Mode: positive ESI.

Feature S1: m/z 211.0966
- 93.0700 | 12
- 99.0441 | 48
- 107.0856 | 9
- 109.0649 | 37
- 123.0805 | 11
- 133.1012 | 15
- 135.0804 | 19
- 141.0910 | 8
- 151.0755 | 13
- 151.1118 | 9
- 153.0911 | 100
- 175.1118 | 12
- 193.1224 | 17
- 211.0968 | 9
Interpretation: Ion formula C11H15O4+; adduct and structure open. Observed at 4.2 min.
Peak assignments: m/z 93.0700 C7H9+ (C4H6O4 lost) | m/z 99.0441 C5H7O2+ (C6H8O2 lost) | m/z 107.0856 C8H11+ (C3H4O4 lost) | m/z 109.0649 C7H9O+ (C4H6O3 lost) | m/z 141.0910 C8H13O2+ (C3H2O2 lost) | m/z 151.0755 C9H11O2+ (C2H4O2 lost) | m/z 211.0968 precursor

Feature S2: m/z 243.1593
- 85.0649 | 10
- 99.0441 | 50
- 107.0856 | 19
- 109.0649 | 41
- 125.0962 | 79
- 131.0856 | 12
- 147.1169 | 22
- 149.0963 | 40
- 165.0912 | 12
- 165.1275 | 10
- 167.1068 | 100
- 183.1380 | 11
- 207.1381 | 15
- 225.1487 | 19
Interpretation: Likely formula C13H22O4 ([M+H]+, ion C13H23O4+). Observed at 4.2 min.
Peak assignments: m/z 85.0649 C5H9O+ (C8H14O3 lost) | m/z 99.0441 C5H7O2+ (C8H16O2 lost) | m/z 107.0856 C8H11+ (C5H12O4 lost) | m/z 109.0649 C7H9O+ (C6H14O3 lost) | m/z 125.0962 C8H13O+ (C5H10O3 lost) | m/z 131.0856 C10H11+ (C3H12O4 lost) | m/z 147.1169 C11H15+ (C2H8O4 lost) | m/z 165.1275 C11H17O+ (C2H6O3 lost) | m/z 167.1068 C10H15O2+ (C3H8O2 lost) | m/z 183.1380 C11H19O2+ (C2H4O2 lost) | m/z 207.1381 C13H19O2+ (2 H2O lost) | m/z 225.1487 C13H21O3+ (H2O lost)

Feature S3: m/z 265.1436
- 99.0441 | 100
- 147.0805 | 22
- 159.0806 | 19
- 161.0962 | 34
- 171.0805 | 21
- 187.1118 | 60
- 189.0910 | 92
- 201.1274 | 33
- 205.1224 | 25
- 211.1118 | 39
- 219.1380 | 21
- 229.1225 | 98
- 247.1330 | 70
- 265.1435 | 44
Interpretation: Ion formula C15H21O4+; adduct and structure open. Observed at 4.3 min.
Peak assignments: m/z 99.0441 C5H7O2+ (C10H14O2 lost) | m/z 147.0805 C10H11O+ (C5H10O3 lost) | m/z 159.0806 C11H11O+ (C4H10O3 lost) | m/z 161.0962 C11H13O+ (C4H8O3 lost) | m/z 171.0805 C12H11O+ (C3H10O3 lost) | m/z 187.1118 C13H15O+ (C2H6O3 lost) | m/z 189.0910 C12H13O2+ (C3H8O2 lost) | m/z 201.1274 C14H17O+ (CH2O2 + H2O lost) | m/z 205.1224 C13H17O2+ (C2H4O2 lost) | m/z 211.1118 C15H15O+ (3 H2O lost) | m/z 219.1380 C14H19O2+ (CH2O2 lost) | m/z 229.1225 C15H17O2+ (2 H2O lost) | m/z 247.1330 C15H19O3+ (H2O lost) | m/z 265.1435 precursor

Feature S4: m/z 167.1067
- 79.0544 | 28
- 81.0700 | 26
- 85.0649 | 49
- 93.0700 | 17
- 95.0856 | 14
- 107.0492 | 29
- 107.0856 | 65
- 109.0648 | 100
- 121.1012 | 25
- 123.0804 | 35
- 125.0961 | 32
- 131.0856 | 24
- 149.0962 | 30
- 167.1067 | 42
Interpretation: Ion formula C10H15O2+; adduct and structure open. Observed at 4.3 min.
Peak assignments: m/z 79.0544 C6H7+ (C4H8O2 lost) | m/z 81.0700 C6H9+ (C4H6O2 lost) | m/z 85.0649 C5H9O+ (C5H6O lost) | m/z 93.0700 C7H9+ (C3H6O2 lost) | m/z 95.0856 C7H11+ (C3H4O2 lost) | m/z 107.0492 C7H7O+ (C3H8O lost) | m/z 107.0856 C8H11+ (C2H4O2 lost) | m/z 109.0648 C7H9O+ (C3H6O lost) | m/z 125.0961 C8H13O+ (C2H2O lost) | m/z 131.0856 C10H11+ (2 H2O lost) | m/z 167.1067 precursor

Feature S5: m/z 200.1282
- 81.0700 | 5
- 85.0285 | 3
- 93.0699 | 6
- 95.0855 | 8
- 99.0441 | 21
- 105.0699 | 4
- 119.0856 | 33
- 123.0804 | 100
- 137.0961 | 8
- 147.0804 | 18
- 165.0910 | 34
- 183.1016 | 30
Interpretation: Ion formula C10H18NO3+; adduct and structure open. Observed at 4.3 min.
Peak assignments: m/z 81.0700 C6H9+ (C4H9NO3 lost) | m/z 93.0699 C7H9+ (C3H9NO3 lost) | m/z 95.0855 C7H11+ (C3H7NO3 lost) | m/z 99.0441 C5H7O2+ (C5H11NO lost) | m/z 119.0856 C9H11+ (CH7NO3 lost) | m/z 137.0961 C9H13O+ (CH5NO2 lost) | m/z 147.0804 C10H11O+ (2 H2O + NH3 lost) | m/z 183.1016 C10H15O3+ (NH3 lost)

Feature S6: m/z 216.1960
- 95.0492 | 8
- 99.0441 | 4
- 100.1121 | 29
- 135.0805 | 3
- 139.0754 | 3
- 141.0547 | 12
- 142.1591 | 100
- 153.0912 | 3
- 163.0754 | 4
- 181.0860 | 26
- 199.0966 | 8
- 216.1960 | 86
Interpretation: Likely formula C12H25NO2 ([M+H]+, ion C12H26NO2+). Observed at 4.3 min.
Possible structures for C12H25NO2 [M+H]+ (probability): 3-(dibutylamino)-2-methylpropanoic acid, CCCCN(CCCC)CC(C)C(=O)O (0.10) | methyl 3-(dibutylamino)propanoate, CCCCN(CCCC)CCC(=O)OC (0.05) | other (0.85)
Peak assignments: m/z 95.0492 C6H7O+ (C6H19NO lost) | m/z 100.1121 C6H14N+ (C6H12O2 lost) | m/z 142.1591 C9H20N+ (C3H6O2 lost) | m/z 216.1960 precursor

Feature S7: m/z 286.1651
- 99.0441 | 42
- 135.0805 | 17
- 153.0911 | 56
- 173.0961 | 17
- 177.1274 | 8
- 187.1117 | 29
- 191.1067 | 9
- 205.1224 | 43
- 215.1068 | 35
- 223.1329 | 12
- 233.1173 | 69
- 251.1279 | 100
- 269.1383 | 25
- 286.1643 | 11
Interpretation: Likely formula C14H20O5 ([M+NH4]+, ion C14H24NO5+). Observed at 4.3 min.
Peak assignments: m/z 99.0441 C5H7O2+ (C9H17NO3 lost) | m/z 173.0961 C12H13O+ (C2H11NO4 lost) | m/z 177.1274 C12H17O+ (C2H7NO4 lost) | m/z 187.1117 C13H15O+ (CH9NO4 lost) | m/z 191.1067 C12H15O2+ (C2H9NO3 lost) | m/z 205.1224 C13H17O2+ (CH7NO3 lost) | m/z 215.1068 C14H15O2+ (H9NO3 lost) | m/z 223.1329 C13H19O3+ (CH5NO2 lost) | m/z 233.1173 C14H17O3+ (2 H2O + NH3 lost) | m/z 251.1279 C14H19O4+ (H2O + NH3 lost) | m/z 269.1383 C14H21O5+ (NH3 lost) | m/z 286.1643 precursor

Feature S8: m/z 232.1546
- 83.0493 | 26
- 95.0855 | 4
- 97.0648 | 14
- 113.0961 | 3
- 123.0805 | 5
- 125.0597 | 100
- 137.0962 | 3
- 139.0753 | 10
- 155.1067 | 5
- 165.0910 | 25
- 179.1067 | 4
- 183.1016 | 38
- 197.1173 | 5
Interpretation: Ion formula C11H22NO4+; adduct and structure open. Observed at 4.3 min.
Peak assignments: m/z 83.0493 C5H7O+ (C6H15NO3 lost) | m/z 97.0648 C6H9O+ (C5H13NO3 lost) | m/z 155.1067 C9H15O2+ (C2H7NO2 lost) | m/z 183.1016 C10H15O3+ (CH7NO lost) | m/z 197.1173 C11H17O3+ (H2O + NH3 lost)

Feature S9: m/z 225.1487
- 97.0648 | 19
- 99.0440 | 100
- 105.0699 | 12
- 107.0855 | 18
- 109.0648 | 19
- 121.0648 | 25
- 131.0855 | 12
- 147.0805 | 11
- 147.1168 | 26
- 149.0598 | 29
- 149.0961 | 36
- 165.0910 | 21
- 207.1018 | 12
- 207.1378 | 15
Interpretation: Likely formula C13H20O3 ([M+H]+, ion C13H21O3+). Observed at 4.3 min.
Peak assignments: m/z 97.0648 C6H9O+ (C7H12O2 lost) | m/z 99.0440 C5H7O2+ (C8H14O lost) | m/z 105.0699 C8H9+ (C5H12O3 lost) | m/z 107.0855 C8H11+ (C5H10O3 lost) | m/z 109.0648 C7H9O+ (C6H12O2 lost) | m/z 121.0648 C8H9O+ (C5H12O2 lost) | m/z 131.0855 C10H11+ (C3H10O3 lost) | m/z 147.0805 C10H11O+ (C3H10O2 lost) | m/z 147.1168 C11H15+ (C2H6O3 lost) | m/z 207.1378 C13H19O2+ (H2O lost)

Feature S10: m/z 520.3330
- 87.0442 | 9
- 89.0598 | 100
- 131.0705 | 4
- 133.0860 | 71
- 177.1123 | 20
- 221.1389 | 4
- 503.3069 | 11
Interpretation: Level 2: undecaethylene glycol | C22H46O12 | [M+NH4]+ | OCCOCCOCCOCCOCCOCCOCCOCCOCCOCCOCCO. Observed at 4.3 min.
Peak assignments: m/z 87.0442 C4H7O2+ | m/z 89.0598 C4H9O2+ from *CCOCCO | m/z 131.0705 C6H11O3+ | m/z 177.1123 C8H17O4+ from *CCOCCOCCOCCO | m/z 221.1389 C10H21O5+ from *CCOCCOCCOCCOCCO | m/z 503.3069 C22H47O12+ (NH3 lost)

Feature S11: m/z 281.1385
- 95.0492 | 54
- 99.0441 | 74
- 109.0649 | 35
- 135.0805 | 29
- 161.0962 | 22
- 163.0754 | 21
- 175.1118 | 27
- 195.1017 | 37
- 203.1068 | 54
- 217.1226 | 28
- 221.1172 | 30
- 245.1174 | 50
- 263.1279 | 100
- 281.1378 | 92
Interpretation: Ion formula C15H21O5+; adduct and structure open. Observed at 4.4 min.
Peak assignments: m/z 95.0492 C6H7O+ (C9H14O4 lost) | m/z 99.0441 C5H7O2+ (C10H14O3 lost) | m/z 109.0649 C7H9O+ (C8H12O4 lost) | m/z 161.0962 C11H13O+ (C4H8O4 lost) | m/z 163.0754 C10H11O2+ (C5H10O3 lost) | m/z 175.1118 C12H15O+ (C3H6O4 lost) | m/z 195.1017 C11H15O3+ (C4H6O2 lost) | m/z 203.1068 C13H15O2+ (C2H6O3 lost) | m/z 217.1226 C14H17O2+ (CH2O2 + H2O lost) | m/z 221.1172 C13H17O3+ (C2H4O2 lost) | m/z 245.1174 C15H17O3+ (2 H2O lost) | m/z 263.1279 C15H19O4+ (H2O lost) | m/z 281.1378 precursor

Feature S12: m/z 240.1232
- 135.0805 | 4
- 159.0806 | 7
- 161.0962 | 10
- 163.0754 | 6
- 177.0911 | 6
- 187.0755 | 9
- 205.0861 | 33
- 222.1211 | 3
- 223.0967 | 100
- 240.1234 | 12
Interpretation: Ion formula C12H18NO4+; adduct and structure open. Observed at 4.4 min.
Peak assignments: m/z 159.0806 C11H11O+ (CH7NO3 lost) | m/z 161.0962 C11H13O+ (CH5NO3 lost) | m/z 163.0754 C10H11O2+ (C2H7NO2 lost) | m/z 177.0911 C11H13O2+ (CH5NO2 lost) | m/z 187.0755 C12H11O2+ (2 H2O + NH3 lost) | m/z 205.0861 C12H13O3+ (H2O + NH3 lost) | m/z 223.0967 C12H15O4+ (NH3 lost) | m/z 240.1234 precursor

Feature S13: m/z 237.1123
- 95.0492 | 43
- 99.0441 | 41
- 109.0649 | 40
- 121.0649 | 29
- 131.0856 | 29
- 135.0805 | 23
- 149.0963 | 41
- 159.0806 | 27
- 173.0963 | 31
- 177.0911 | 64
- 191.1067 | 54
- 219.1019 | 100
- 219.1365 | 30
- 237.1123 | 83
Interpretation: Ion formula C13H17O4+; adduct and structure open. Observed at 4.4 min.
Peak assignments: m/z 95.0492 C6H7O+ (C7H10O3 lost) | m/z 99.0441 C5H7O2+ (C8H10O2 lost) | m/z 109.0649 C7H9O+ (C6H8O3 lost) | m/z 121.0649 C8H9O+ (C5H8O3 lost) | m/z 131.0856 C10H11+ (C3H6O4 lost) | m/z 159.0806 C11H11O+ (C2H6O3 lost) | m/z 173.0963 C12H13O+ (CH2O2 + H2O lost) | m/z 177.0911 C11H13O2+ (C2H4O2 lost) | m/z 191.1067 C12H15O2+ (CH2O2 lost) | m/z 219.1019 C13H15O3+ (H2O lost) | m/z 237.1123 precursor

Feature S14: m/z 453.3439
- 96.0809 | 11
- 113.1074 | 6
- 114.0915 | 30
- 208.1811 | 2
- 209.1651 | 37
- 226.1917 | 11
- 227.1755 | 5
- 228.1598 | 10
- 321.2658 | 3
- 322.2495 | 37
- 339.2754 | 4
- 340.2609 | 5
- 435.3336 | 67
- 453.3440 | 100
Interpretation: Ion formula C24H45N4O4+; adduct and structure open. Observed at 4.4 min.
Peak assignments: m/z 96.0809 C6H10N+ | m/z 113.1074 C6H13N2+ | m/z 114.0915 C6H12NO+ | m/z 209.1651 C12H21N2O+ | m/z 226.1917 C12H24N3O+ | m/z 227.1755 C12H23N2O2+ | m/z 228.1598 C12H22NO3+ | m/z 321.2658 C18H33N4O+ (C6H12O3 lost) | m/z 322.2495 C18H32N3O2+ (C6H13NO2 lost) | m/z 339.2754 C18H35N4O2+ (C6H10O2 lost) | m/z 435.3336 C24H43N4O3+ (H2O lost) | m/z 453.3440 precursor

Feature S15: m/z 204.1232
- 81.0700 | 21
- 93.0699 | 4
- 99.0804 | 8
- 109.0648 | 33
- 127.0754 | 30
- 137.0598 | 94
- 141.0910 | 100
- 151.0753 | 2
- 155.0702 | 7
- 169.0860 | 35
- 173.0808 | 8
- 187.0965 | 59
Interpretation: Likely formula C9H14O4 ([M+NH4]+, ion C9H18NO4+). Observed at 4.4 min.
Possible structures for C9H14O4 [M+NH4]+ (probability): COC(=O)C12CCC(C)(O1)C(O)C2 (0.09) | methyl 4-(5-oxooxolan-2-yl)butanoate, COC(=O)CCCC1CCC(=O)O1 (0.06) | other (0.85)
Peak assignments: m/z 81.0700 C6H9+ (C3H9NO4 lost) | m/z 93.0699 C7H9+ (C2H9NO4 lost) | m/z 99.0804 C6H11O+ (C3H7NO3 lost) | m/z 109.0648 C7H9O+ (C2H9NO3 lost) | m/z 127.0754 C7H11O2+ (C2H7NO2 lost) | m/z 137.0598 C8H9O2+ (CH9NO2 lost) | m/z 141.0910 C8H13O2+ (CH5NO2 lost) | m/z 155.0702 C8H11O3+ (CH7NO lost) | m/z 169.0860 C9H13O3+ (H2O + NH3 lost) | m/z 173.0808 C8H13O4+ (CH5N lost) | m/z 187.0965 C9H15O4+ (NH3 lost)

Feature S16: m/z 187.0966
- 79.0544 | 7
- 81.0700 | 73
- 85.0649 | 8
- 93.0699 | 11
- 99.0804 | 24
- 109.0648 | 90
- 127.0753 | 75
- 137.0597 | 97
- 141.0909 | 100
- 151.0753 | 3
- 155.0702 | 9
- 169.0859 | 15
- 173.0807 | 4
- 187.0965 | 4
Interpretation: Ion formula C9H15O4+; adduct and structure open. Possibly an in-source product of S15. Observed at 4.5 min.
Peak assignments: m/z 79.0544 C6H7+ (C3H8O4 lost) | m/z 81.0700 C6H9+ (C3H6O4 lost) | m/z 85.0649 C5H9O+ (C4H6O3 lost) | m/z 93.0699 C7H9+ (C2H6O4 lost) | m/z 99.0804 C6H11O+ (C3H4O3 lost) | m/z 109.0648 C7H9O+ (C2H6O3 lost) | m/z 127.0753 C7H11O2+ (C2H4O2 lost) | m/z 137.0597 C8H9O2+ (CH6O2 lost) | m/z 141.0909 C8H13O2+ (CH2O2 lost) | m/z 155.0702 C8H11O3+ (CH4O lost) | m/z 169.0859 C9H13O3+ (H2O lost) | m/z 173.0807 C8H13O4+ (CH2 lost) | m/z 187.0965 precursor

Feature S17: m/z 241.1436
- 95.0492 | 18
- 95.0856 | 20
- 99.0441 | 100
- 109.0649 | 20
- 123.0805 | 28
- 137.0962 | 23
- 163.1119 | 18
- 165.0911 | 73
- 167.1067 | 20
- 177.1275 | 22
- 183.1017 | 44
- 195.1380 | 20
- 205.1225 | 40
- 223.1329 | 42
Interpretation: Ion formula C13H21O4+; adduct and structure open. Observed at 4.5 min.
Possible structures for C13H20O4 [M+H]+ (probability): tridecane-2,5,8,11-tetrone, CCC(=O)CCC(=O)CCC(=O)CCC(C)=O (0.10) | tridecane-2,5,8,12-tetrone, CC(=O)CCCC(=O)CCC(=O)CCC(C)=O (0.06) | tridecane-2,5,9,12-tetrone, CC(=O)CCC(=O)CCCC(=O)CCC(C)=O (0.06) | other (0.78)
Peak assignments: m/z 95.0492 C6H7O+ (C7H14O3 lost) | m/z 95.0856 C7H11+ (C6H10O4 lost) | m/z 99.0441 C5H7O2+ (C8H14O2 lost) | m/z 109.0649 C7H9O+ (C6H12O3 lost) | m/z 137.0962 C9H13O+ (C4H8O3 lost) | m/z 163.1119 C11H15O+ (C2H6O3 lost) | m/z 167.1067 C10H15O2+ (C3H6O2 lost) | m/z 177.1275 C12H17O+ (CH2O2 + H2O lost) | m/z 183.1017 C10H15O3+ (C3H6O lost) | m/z 195.1380 C12H19O2+ (CH2O2 lost) | m/z 205.1225 C13H17O2+ (2 H2O lost) | m/z 223.1329 C13H19O3+ (H2O lost)

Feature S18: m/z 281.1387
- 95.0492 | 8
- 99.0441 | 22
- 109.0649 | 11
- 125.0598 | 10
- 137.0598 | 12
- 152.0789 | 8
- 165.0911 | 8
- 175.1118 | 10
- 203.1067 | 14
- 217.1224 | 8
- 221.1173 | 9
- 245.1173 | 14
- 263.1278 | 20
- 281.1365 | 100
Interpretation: No confident match or formula. Observed at 4.5 min.

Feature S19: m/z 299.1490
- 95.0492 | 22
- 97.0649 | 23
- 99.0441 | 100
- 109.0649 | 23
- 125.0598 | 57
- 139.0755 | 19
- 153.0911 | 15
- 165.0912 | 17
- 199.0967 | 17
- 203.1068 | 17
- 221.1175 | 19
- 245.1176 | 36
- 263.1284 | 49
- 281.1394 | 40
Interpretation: Ion formula C15H23O6+; adduct and structure open. Observed at 4.5 min.
Peak assignments: m/z 95.0492 C6H7O+ | m/z 97.0649 C6H9O+ | m/z 99.0441 C5H7O2+ | m/z 109.0649 C7H9O+ (C8H14O5 lost) | m/z 199.0967 C10H15O4+ (C5H8O2 lost) | m/z 203.1068 C13H15O2+ (C2H8O4 lost) | m/z 221.1175 C13H17O3+ (C2H6O3 lost) | m/z 245.1176 C15H17O3+ (3 H2O lost) | m/z 263.1284 C15H19O4+ (2 H2O lost) | m/z 281.1394 C15H21O5+ (H2O lost)

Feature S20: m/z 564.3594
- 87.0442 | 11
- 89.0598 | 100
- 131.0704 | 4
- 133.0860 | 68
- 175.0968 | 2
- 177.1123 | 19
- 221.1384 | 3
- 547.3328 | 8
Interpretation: Neutral formula C24H50O13 ([M+NH4]+); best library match dodecaethylene glycol, SMILES OCCOCCOCCOCCOCCOCCOCCOCCOCCOCCOCCOCCO. Observed at 4.5 min.
Peak assignments: m/z 87.0442 C4H7O2+ | m/z 89.0598 C4H9O2+ from *CCOCCO | m/z 131.0704 C6H11O3+ | m/z 175.0968 C8H15O4+ | m/z 177.1123 C8H17O4+ from *CCOCCOCCOCCO | m/z 221.1384 C10H21O5+ from *CCOCCOCCOCCOCCO | m/z 547.3328 C24H51O13+ (NH3 lost)

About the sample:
Source given for the study: environmental samples
Mass spectrometer: Q Exactive
Study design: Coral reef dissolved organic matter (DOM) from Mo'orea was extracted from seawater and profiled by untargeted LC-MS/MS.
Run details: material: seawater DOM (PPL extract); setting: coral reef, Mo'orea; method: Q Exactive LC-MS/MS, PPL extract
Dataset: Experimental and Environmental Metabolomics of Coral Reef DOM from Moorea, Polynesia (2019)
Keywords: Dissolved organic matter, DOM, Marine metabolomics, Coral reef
